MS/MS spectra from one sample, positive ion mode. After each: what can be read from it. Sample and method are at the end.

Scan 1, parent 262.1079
Low, ≤ 15 %: [71.0501 [C4H7O+] / 160.0753 / 182.1541 / 203.0846 / 244.0972 [C14H14NO3+ loss of H2O] / 244.1549]
Mid, 15–50 %: [70.0660 [C4H8N+] / 85.0292 [C4H5O2+] / 200.1653 / 216.1028 [C13H14NO2+ loss of CH2O2] / 228.0668 [C13H10NO3+ loss of CH6O] / 246.0769 [C13H12NO4+ loss of CH4] / 262.1072 [C14H16NO4+ (precursor)]]
High, > 50 %: [112.0763 [C6H10NO+]]
ID: The ion is C14H16NO4+. It comes off at 456 s.

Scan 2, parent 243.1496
Low, ≤ 15 %: [81.0707 / 94.0658 [C6H8N+] / 95.0863 / 108.0530 / 122.0969 [C8H12N+] / 123.0810 [C8H11O+] / 137.1077 [C8H13N2+] / 162.0918 [C10H12NO+ loss of C5H7N] / 200.1073 [C13H14NO+ loss of C2H5N] / 226.0878 / 226.1239]
Mid, 15–50 %: [120.0813 [C8H10N+] / 243.1505 [C15H19N2O+ (precursor)]]
High, > 50 %: [107.0498 [C7H7O+]]
ID: The ion is C15H19N2O+. It comes off at 464 s.

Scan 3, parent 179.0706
Low, ≤ 15 %: [85.0291 [C4H5O2+ loss of C6H6O] / 92.0583 / 105.0706 [C8H9+ loss of C2H2O3] / 108.0814 / 119.0499 [C8H7O+ loss of C2H4O2] / 119.0861 / 133.1017 / 136.0761 / 136.1124 / 147.0445 [C9H7O2+ loss of CH4O] / 152.0709 / 161.0602 [C10H9O2+ loss of H2O]]
Mid, 15–50 %: [179.0706 [C10H11O3+ (precursor)]]
High, > 50 %: [91.0549 [C7H7+ loss of C3H4O3]]
ID: The ion is C10H11O3+. It comes off at 459 s.

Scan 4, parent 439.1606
Low, ≤ 15 %: [91.0550 [C7H7+] / 128.0710 / 184.0695 / 195.0659 [C10H11O4+] / 243.0868 [C11H15O6+]]
Mid, 15–50 %: [95.0499 [C6H7O+] / 140.0472 [C7H8O3+•] / 151.0394 [C8H7O3+] / 155.0707 [C8H11O3+] / 167.0706 [C9H11O3+] / 225.0762 [C11H13O5+] / 439.1623 [C21H27O10+ (precursor)]]
High, > 50 %: [123.0446 [C7H7O2+] / 183.0658 [C9H11O4+]]
ID: Ion C21H27O10+, likely [M+H]+ of C21H26O10; structure open. It comes off at 453 s.
Possible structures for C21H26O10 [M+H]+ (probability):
  COc1cc(C(O)C(CO)Oc2c(OC)cc(C(=O)CO)cc2OC)cc(OC)c1O (in silico): 19%
  not listed: 81%

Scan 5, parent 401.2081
Low, ≤ 15 %: [69.0707 [C5H9+] / 70.0658 [C4H8N+] / 85.0290 [C4H5O2+] / 87.1005 / 103.0395 / 136.0761 / 165.0547 / 182.0813 [C9H12NO3+] / 205.0709 / 296.1697 / 385.2077]
Mid, 15–50 %: [107.0497 [C7H7O+]]
High, > 50 %: [86.0972 [C5H12N+] / 295.1660 [C15H23N2O4+]]
ID: Ion C22H29N2O5+, likely [M+H]+ of C22H28N2O5; structure open. Class: Carboxylic acids and derivatives. It comes off at 459 s.

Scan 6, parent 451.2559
Low, ≤ 15 %: [120.0676 / 121.0848 / 173.0927 [C7H13N2O3+] / 191.1030 [C7H15N2O4+] / 191.1187 [C11H15N2O+] / 234.1688 / 262.1640 / 433.2462 [C22H33N4O5+ loss of H2O] / 451.2574 [C22H35N4O6+ (precursor)]]
Mid, 15–50 %: [233.1655 [C14H21N2O+] / 261.1605 [C15H21N2O2+] / 332.1976 [C18H26N3O3+]]
High, > 50 %: [86.0972 [C5H12N+] / 120.0813 [C8H10N+]]
ID: Ion C22H35N4O6+, likely [M+H]+ of C22H34N4O6; structure open. It comes off at 455 s.
Possible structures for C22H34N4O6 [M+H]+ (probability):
  CCC(C)C(N)C(=O)NC(Cc1ccccc1)C(=O)NC(C)C(=O)NC(C(=O)O)C(C)O (in silico): 14%
  not listed: 86%

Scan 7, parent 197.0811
Low, ≤ 15 %: [91.0549 [C7H7+] / 93.0706 / 107.0862 [C8H11+ loss of C2H2O4] / 119.0497 [C8H7O+ loss of C2H6O3] / 125.0602 / 133.1017 / 135.1173 / 152.0686 / 161.0965 / 179.1067]
Mid, 15–50 %: [148.0478 / 151.0758 [C9H11O2+ loss of CH2O2] / 179.0708 [C10H11O3+ loss of H2O]]
High, > 50 %: [147.0444 [C9H7O2+ loss of CH6O2]]
ID: Ion C10H13O4+, likely [M+H]+ of C10H12O4; structure open. It comes off at 452 s.

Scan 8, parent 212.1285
Mid, 15–50 %: [79.0550 [C6H7+] / 81.0707 [C6H9+] / 93.0706 [C7H9+] / 98.0609 [C5H8NO+] / 107.0863 [C8H11+] / 112.0762 [C6H10NO+] / 135.0811 [C9H11O+ loss of C2H7NO2] / 152.1074 [C9H14NO+ loss of C2H4O2] / 153.0915 [C9H13O2+ loss of C2H5NO] / 212.1278 [C11H18NO3+ (precursor)]]
High, > 50 %: [70.0660 [C4H8N+] / 110.0607 [C6H8NO+] / 124.1126 [C8H14N+ loss of C3H4O3] / 170.1181 [C9H16NO2+ loss of C2H2O]]
ID: The ion is C11H18NO3+. It comes off at 458 s.

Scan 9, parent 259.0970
Low, ≤ 15 %: [55.0188 [C3H3O+] / 145.0612 / 157.0652 [C11H9O+] / 171.0811 [C12H11O+ loss of C3H4O3] / 182.0690 / 200.0793 / 209.0601 [C14H9O2+ loss of CH6O2] / 241.0855 / 259.0985 [C15H15O4+ (precursor)]]
Mid, 15–50 %: [166.0868 / 181.0653 [C13H9O+ loss of C2H6O3] / 199.0759 [C13H11O2+ loss of C2H4O2] / 228.0742]
High, > 50 %: [227.0708 [C14H11O3+ loss of CH4O]]
ID: Ion C15H15O4+, likely [M+H]+ of C15H14O4; structure open. It comes off at 461 s.

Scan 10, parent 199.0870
Low, ≤ 15 %: [74.0972 / 93.0706 / 100.0763 / 105.0704 / 123.1173 / 154.0655 [C11H8N+ loss of CH3NO]]
Mid, 15–50 %: [182.0801]
High, > 50 %: [181.0764 [C12H9N2+ loss of H2O] / 199.0871 [C12H11N2O+ (precursor)]]
ID: Ion C12H11N2O+, likely [M+H]+ of C12H10N2O; structure open. It comes off at 462 s.
Possible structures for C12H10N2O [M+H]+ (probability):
  OCc1nccc2c1[nH]c1ccccc12: 18%
  9H-pyrido[3,4-b]indol-3-ylmethanol, OCc1cc2c(cn1)[nH]c1ccccc12: 9%
  not listed: 73%

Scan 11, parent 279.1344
Low, ≤ 15 %: [148.1124 [C10H14N+] / 166.0867 [C9H12NO2+]]
Mid, 15–50 %: [120.0119 / 120.0814 [C8H10N+] / 136.0761 [C8H10NO+] / 138.0916 [C8H12NO+] / 148.0761 [C9H10NO+] / 175.1234 [C11H15N2+] / 232.0975 [C13H14NO3+ loss of CH5NO] / 233.1292 [C13H17N2O2+ loss of CH2O2] / 261.1242 [C14H17N2O3+ loss of H2O] / 279.1329 [C14H19N2O4+ (precursor)]]
High, > 50 %: [149.0237 [C8H5O3+] / 244.0977 [C14H14NO3+ loss of H2O + NH3]]
ID: Ion formula probably C14H19N2O4+. It comes off at 459 s.

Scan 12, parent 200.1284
Low, ≤ 15 %: [74.0972 [C4H12N+] / 79.0549 / 86.0608 [C4H8NO+] / 106.0739 / 123.0559 / 131.0860 / 145.1017 / 157.1016 / 159.0922 / 159.1172 / 173.0602 / 183.1168 / 200.1284 [C10H18NO3+ (precursor)]]
High, > 50 %: [105.0705 [C8H9+ loss of C2H9NO3]]
ID: The ion is C10H18NO3+. It comes off at 456 s.

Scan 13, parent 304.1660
Low, ≤ 15 %: [55.0551 [C4H7+] / 73.0849 / 91.0549 / 107.0495 / 127.0394 / 144.0814 [C10H10N+] / 159.0921 [C10H11N2+ tryptophan immonium] / 189.0748 / 206.1011]
Mid, 15–50 %: [146.0605 [C9H8NO+] / 304.1667 [C16H22N3O3+ (precursor)]]
High, > 50 %: [72.0816 [C4H10N+ valine immonium] / 188.0711 [C11H10NO2+ from *C(Cc1c[nH]c2ccccc12)C(=O)O] / 205.0977 [C11H13N2O2+ from *NC(Cc1c[nH]c2ccccc12)C(=O)O]]
ID: [M+H]+, C16H21N3O3, O=C(NC(Cc1c[nH]c2ccccc12)C(=O)O)C(N)C(C)C, Val-trp [level 2]. Compound class: Organic acids and derivatives / Carboxylic acids and derivatives. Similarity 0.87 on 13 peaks. It comes off at 464 s.

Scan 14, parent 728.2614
Low, ≤ 15 %: [69.0343 [C4H5O+] / 91.0397 [C3H7O3+] / 164.0637 / 207.0657 [C11H11O4+]]
Mid, 15–50 %: [91.0549 [C7H7+] / 127.0395 [C6H7O3+] / 145.0500 [C6H9O4+] / 145.0651 [C10H9O+] / 179.0707 [C10H11O3+] / 189.0551 [C11H9O3+] / 225.0763 [C11H13O5+] / 325.1138 [C12H21O10+]]
High, > 50 %: [85.0292 [C4H5O2+] / 163.0605 [C6H11O5+]]
ID: The ion is C29H46NO20+. Class: Organooxygen compounds. It comes off at 452 s.

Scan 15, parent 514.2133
Mid, 15–50 %: [69.0343 [C4H5O+] / 69.0707 [C5H9+] / 70.0660 / 86.0973 / 87.0084 [C3H3O3+] / 97.0291 [C5H5O2+] / 109.0290 [C6H5O2+] / 145.0499 [C6H9O4+] / 183.0659 [C9H11O4+] / 231.0504 [C9H11O7+]]
High, > 50 %: [85.0292 [C4H5O2+] / 105.0189 [C3H5O4+] / 127.0395 [C6H7O3+] / 249.0612 [C9H13O8+]]
ID: Ion C20H36NO14+, likely [M+NH4]+ of C20H32O14; structure open. It comes off at 465 s.

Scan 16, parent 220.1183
Mid, 15–50 %: [81.0707 [C6H9+] / 93.0706 [C7H9+] / 95.0862 [C7H11+] / 105.0705 [C8H9+] / 116.0347 [C4H6NO3+] / 119.0862 / 133.1015 / 147.1174 / 161.1331 / 202.1076 [C9H16NO4+ loss of H2O] / 203.0841 / 220.1177 [C9H18NO5+ (precursor)]]
High, > 50 %: [90.0557 [C3H8NO2+] / 91.0549 [C7H7+]]
ID: The ion is C9H18NO5+. It comes off at 462 s.
Possible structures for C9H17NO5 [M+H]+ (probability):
  pantothenic acid, CC(C)(CO)C(O)C(=O)NCCC(=O)O: 32%
  2-[(2,4-dihydroxy-3,3-dimethylbutanoyl)amino]propanoic acid, CC(NC(=O)C(O)C(C)(C)CO)C(=O)O: 4%
  not listed: 64%

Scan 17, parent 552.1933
Mid, 15–50 %: [69.0343 [C4H5O+] / 81.0342 [C5H5O+] / 87.0084 [C3H3O3+] / 99.0447 [C5H7O2+] / 109.0290 [C6H5O2+] / 145.0499 [C6H9O4+] / 149.0601 [C9H9O2+] / 159.0293 [C6H7O5+] / 231.0502 [C9H11O7+] / 337.0920]
High, > 50 %: [85.0291 [C4H5O2+] / 97.0291 [C5H5O2+] / 105.0189 [C3H5O4+] / 127.0394 [C6H7O3+]]
ID: Ion C22H34NO15+, likely [M+NH4]+ of C22H30O15; structure open. It comes off at 452 s.

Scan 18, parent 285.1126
Low, ≤ 15 %: [91.0548 [C7H7+] / 93.0706 [C7H9+] / 103.0549 [C8H7+] / 107.0498 [C7H7O+] / 137.0603 [C8H9O2+] / 166.0869 / 167.0711 [C9H11O3+] / 221.0601 [C15H9O2+ loss of C2H8O2] / 225.0921 [C15H13O2+ loss of C2H4O2] / 253.0867 [C16H13O3+ loss of CH4O]]
Mid, 15–50 %: [148.0761 / 161.0602 [C10H9O2+] / 285.1125 [C17H17O4+ (precursor)]]
High, > 50 %: [121.0654 [C8H9O+]]
ID: Ion C17H17O4+, likely [M+H]+ of C17H16O4; structure open. It comes off at 468 s.

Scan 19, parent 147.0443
Low, ≤ 15 %: [65.0394 [C5H5+ loss of C4H2O2] / 92.0582 / 102.0919 / 105.0339 [C7H5O+ loss of C2H2O] / 105.0706 / 107.0498 / 117.0707 / 119.0497 [C8H7O+ loss of CO] / 119.0861 / 120.0450 / 120.0531 / 123.9648]
Mid, 15–50 %: [91.0550 [C7H7+ loss of C2O2]]
High, > 50 %: [147.0446 [C9H7O2+ (precursor)]]
ID: The ion is C9H7O2+. It comes off at 452 s.

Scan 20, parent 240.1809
Low, ≤ 15 %: [60.0533 / 89.0604 / 93.0372 / 104.0794 / 133.0862 / 147.1019 [C7H15O3+ from *CCOCCOCCOC] / 212.1283 / 223.1550 [C10H23O5+ loss of NH3] / 240.1809 [C10H26NO5+ (precursor)]]
High, > 50 %: [59.0501 [C3H7O+] / 103.0760 [C5H11O2+ from *CCOCCOC]]
ID: C10H22O5, seen as [M+NH4]+; assigned to Tetraglyme, COCCOCCOCCOCCOC. Class: Organooxygen compounds. It comes off at 458 s.
Possible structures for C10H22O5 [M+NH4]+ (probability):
  Tetraglyme, COCCOCCOCCOCCOC: 98%
  not listed: 2%

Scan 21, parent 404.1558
Mid, 15–50 %: [85.0292 [C4H5O2+] / 97.0291 [C5H5O2+] / 109.0290 [C6H5O2+] / 117.0704 [C9H9+] / 127.0395 [C6H7O3+] / 145.0499 [C6H9O4+] / 161.0602 [C10H9O2+] / 189.0552 [C11H9O3+] / 207.0658 [C11H11O4+] / 225.0763 [C11H13O5+] / 369.1188 [C17H21O9+ loss of H2O + NH3]]
High, > 50 %: [91.0549 [C7H7+] / 145.0650 [C10H9O+] / 179.0708 [C10H11O3+]]
ID: Ion C17H26NO10+, likely [M+NH4]+ of C17H22O10; structure open. It comes off at 466 s.

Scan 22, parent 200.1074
Low, ≤ 15 %: [74.0973 / 91.0549 [C7H7+] / 93.0705 [C7H9+] / 95.0863 [C7H11+] / 106.0739 / 109.1018 / 141.1276 / 155.1069 / 159.0922 / 173.0599]
Mid, 15–50 %: [119.0861 [C9H11+ loss of C4H3NO] / 137.0965 / 200.1081 [C13H14NO+ (precursor)]]
High, > 50 %: [105.0705 [C8H9+ loss of C5H5NO]]
ID: The ion is C13H14NO+. It comes off at 459 s.

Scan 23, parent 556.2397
Mid, 15–50 %: [103.0547 [C8H7+] / 119.0498 [C8H7O+] / 151.0757 [C9H11O2+] / 175.0754 [C11H11O2+] / 179.0708 [C10H11O3+] / 309.0919 / 311.1282 / 341.1397 / 351.1068 / 513.1608]
High, > 50 %: [131.0497 [C9H7O+] / 137.0602 [C8H9O2+] / 161.0602 [C10H9O2+] / 163.0759 [C10H11O2+]]
ID: The ion is C26H38NO12+. It comes off at 453 s.

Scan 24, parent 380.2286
Low, ≤ 15 %: [81.0704 [C6H9+] / 237.1232]
Mid, 15–50 %: [71.0499 [C4H7O+] / 79.0548 [C6H7+] / 85.0291 [C4H5O2+] / 107.0496 [C7H7O+] / 137.0601 [C8H9O2+] / 166.1310 / 168.0657 [C8H10NO3+] / 265.1192]
High, > 50 %: [70.0660 / 140.0709 / 165.1279 [C11H17O+] / 183.1384 [C11H19O2+]]
ID: The ion is C17H34NO8+. It comes off at 468 s.

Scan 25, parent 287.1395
Low, ≤ 15 %: [70.0659 [C4H8N+] / 128.0824 / 181.1342 / 182.0842 / 227.1395 / 233.1068 / 255.1023]
Mid, 15–50 %: [174.0879 / 208.1000 [C14H12N2+•] / 209.1077 [C14H13N2+ loss of C2H6O3] / 251.1183 [C16H15N2O+ loss of 2 H2O] / 270.1327]
High, > 50 %: [269.1293 [C16H17N2O2+ loss of H2O] / 287.1392 [C16H19N2O3+ (precursor)]]
ID: Ion C16H19N2O3+, likely [M+H]+ of C16H18N2O3; structure open. Class: Harmala alkaloids. It comes off at 458 s.

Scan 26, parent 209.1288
Mid, 15–50 %: [91.0548 [C7H7+] / 93.0706 [C7H9+] / 95.0863 [C7H11+] / 107.0861 [C8H11+] / 120.0813 [C8H10N+ loss of C3H7NO2] / 121.0654 [C8H9O+ loss of C3H8N2O] / 125.0967 [C8H13O+ loss of C3H4N2O] / 191.1203 / 192.0656 / 192.1019 [C11H14NO2+ loss of NH3]]
High, > 50 %: [149.0603 [C9H9O2+ loss of C2H8N2] / 149.0966 [C10H13O+ loss of CH4N2O] / 163.1236 [C10H15N2+ loss of CH2O2] / 209.1290 [C11H17N2O2+ (precursor)]]
ID: The ion is C11H17N2O2+. It comes off at 455 s.

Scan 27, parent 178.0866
Low, ≤ 15 %: [115.0547 [C9H7+ loss of CH5NO2] / 118.0658 / 119.0498 / 133.0848 / 142.0656 [C10H8N+ loss of 2 H2O] / 147.0444 / 149.0603 / 161.0607]
Mid, 15–50 %: [91.0549 [C7H7+ loss of C3H5NO2] / 132.0449 [C8H6NO+ loss of C2H6O] / 132.0813 [C9H10N+ loss of CH2O2] / 161.0797 / 178.0867 [C10H12NO2+ (precursor)]]
High, > 50 %: [160.0761 [C10H10NO+ loss of H2O]]
ID: Level 3: related to the [M+H]+ ion of N-Methylanthranilic Acid, CNc1ccccc1C(=O)O, with +C2H2 (+26.0157 Da). Likely C10H11NO2, observed as [M+H]+. Probably C2H2 more (two carbons and a double bond); the site is not known. The link is tentative. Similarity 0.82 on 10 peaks. It comes off at 467 s.

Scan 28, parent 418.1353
Low, ≤ 15 %: [141.0186 [C6H5O4+]]
Mid, 15–50 %: [85.0291 [C4H5O2+] / 95.0134 [C5H3O2+] / 117.0704 [C9H9+] / 129.0187 [C5H5O4+] / 145.0652 [C10H9O+] / 159.0293 [C6H7O5+] / 161.0601 [C10H9O2+] / 189.0552 [C11H9O3+] / 337.0924 / 384.1015]
High, > 50 %: [91.0549 [C7H7+] / 179.0707 [C10H11O3+] / 383.0982 [C17H19O10+ loss of H2O + NH3]]
ID: The ion is C17H24NO11+. It comes off at 462 s.

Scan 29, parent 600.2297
Low, ≤ 15 %: [69.0343 [C4H5O+] / 97.0291 / 127.0396 / 199.0758 / 213.0916 [C14H13O2+] / 227.0708 [C14H11O3+] / 242.0909 / 283.0972 / 422.1540]
Mid, 15–50 %: [85.0292 [C4H5O2+] / 241.0865 [C15H13O3+] / 260.1006 / 421.1505 [C21H25O9+]]
High, > 50 %: [259.0973 [C15H15O4+]]
ID: Ion C27H38NO14+, likely [M+NH4]+ of C27H34O14; structure open. It comes off at 464 s.

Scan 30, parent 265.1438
Mid, 15–50 %: [91.0550 [C7H7+] / 95.0499 [C6H7O+] / 121.0654 [C8H9O+] / 159.1172 [C12H15+] / 161.0964 [C11H13O+] / 175.1121 [C12H15O+ loss of C3H6O3] / 187.1121 [C13H15O+ loss of C2H6O3] / 203.1073 [C13H15O2+ loss of C2H6O2]]
High, > 50 %: [105.0707 [C8H9+] / 119.0861 [C9H11+] / 135.0809 [C9H11O+] / 175.0757 [C11H11O2+ loss of C4H10O2] / 247.1330 / 265.1440 [C15H21O4+ (precursor)]]
ID: The ion is C15H21O4+. It comes off at 452 s.

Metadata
Source: Cyrtopodium glutiniferum
MS platform: Q Exactive Plus
Preparation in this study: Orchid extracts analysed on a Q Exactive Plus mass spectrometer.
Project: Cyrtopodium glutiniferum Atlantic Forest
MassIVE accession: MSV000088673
